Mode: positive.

{"title": "S1", "selectedIonMz": 307.2484, "z": "1+", "peaks": {"73.065": [100, "C4H9O+"], "171.014": 22, "55.055": [16, "C4H7+"], "239.113": 10, "155.019": 7, "133.101": [4, "C10H13+ (C6H22O5 lost)"], "173.167": 4, "91.868": 4, "141.853": 4}}
ID: Ion formula C16H35O5+; adduct and structure open. Confidence 0.92. It comes off at 223 s.
Chance of each structure for C16H34O5 [M+H]+: 4-[4-[4-(4-hydroxybutoxy)butoxy]butoxy]butan-1-ol, OCCCCOCCCCOCCCCOCCCCO 12% | CCCCCCCCOCCOCCOCCOCCO 6% | other 82%

{"title": "S2", "selectedIonMz": 210.0589, "z": "1+", "peaks": {"210.059": [100, "C10H12NO2S+ precursor"], "91.021": [21, "C3H7OS+ (C7H5NO lost)"], "73.011": [18, "C3H5S+ (C7H7NO2 lost)"], "57.034": [17, "C3H5O+ (C7H7NOS lost)"], "120.044": [16, "C7H6NO+ (C3H6OS lost)"], "84.960": 8, "151.112": 5, "204.958": 5, "93.070": [5, "C7H9+ (C3H3NO2S lost)"], "191.106": 5, "123.080": [5, "C8H11O+ (C2HNOS lost)"], "107.086": [4, "C8H11+ (C2HNO2S lost)"], "186.967": 4, "183.886": 3, "60.947": 3}}
ID: Likely formula C10H11NO2S ([M+H]+, ion C10H12NO2S+). Confidence 0.94. It comes off at 208 s.
Chance of each structure for C10H11NO2S [M+H]+: Aerugine, OCC1CSC(c2ccccc2O)=N1 43% | other 57%

{"title": "S3", "selectedIonMz": 273.2543, "z": "1+", "peaks": {"256.228": [100, "C15H30NO2+ (NH3 lost)"], "72.081": [100, "C4H10N+"], "273.254": [25, "C15H33N2O2+ precursor"], "257.232": 13, "250.878": 10, "88.076": [8, "C4H10NO+ (C11H23NO lost)"], "72.981": 6, "51.934": 6}}
ID: Ion formula C15H33N2O2+; adduct and structure open. Confidence 1.00. It comes off at 163 s.

{"title": "S4", "selectedIonMz": 226.0538, "z": "1+", "peaks": {"208.043": [100, "C10H10NO2S+ (H2O lost)"], "90.977": 96, "120.045": [62, "C7H6NO+ (C3H6O2S lost)"], "178.032": [57, "C9H8NOS+ (CH4O2 lost)"], "226.054": [49, "C10H12NO3S+ precursor"], "203.940": 9, "208.942": 8, "190.032": [8, "C10H8NOS+ (2 H2O lost)"], "69.070": [7, "C5H9+ (C5H3NO3S lost)"]}}
ID: Likely formula C10H11NO3S ([M+H]+, ion C10H12NO3S+). Confidence 0.92. It comes off at 190 s.
Chance of each structure for C10H11NO3S [M+H]+: OCC1N=C(c2ccccc2O)SC1O (in silico) 5% | Oc1ccccc1C1=NC(C(O)O)CS1 (in silico) 4% | OCC1(O)CSC(c2ccccc2O)=N1 (in silico) 3% | other 88%

{"title": "S5", "selectedIonMz": 393.3227, "z": "1+", "peaks": {"393.323": [100, "C22H41N4O2+ precursor"], "376.296": [29, "C22H38N3O2+ (NH3 lost)"], "358.286": [7, "C22H36N3O+ (H2O + NH3 lost)"], "89.120": 3, "64.978": 3, "103.100": 3}}
ID: Ion formula C22H41N4O2+; adduct and structure open. Confidence 0.95. It comes off at 222 s.

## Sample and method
MS platform: Q Exactive
Sample: run type: blank; method: C18 RP, positive, Q Exactive
Title: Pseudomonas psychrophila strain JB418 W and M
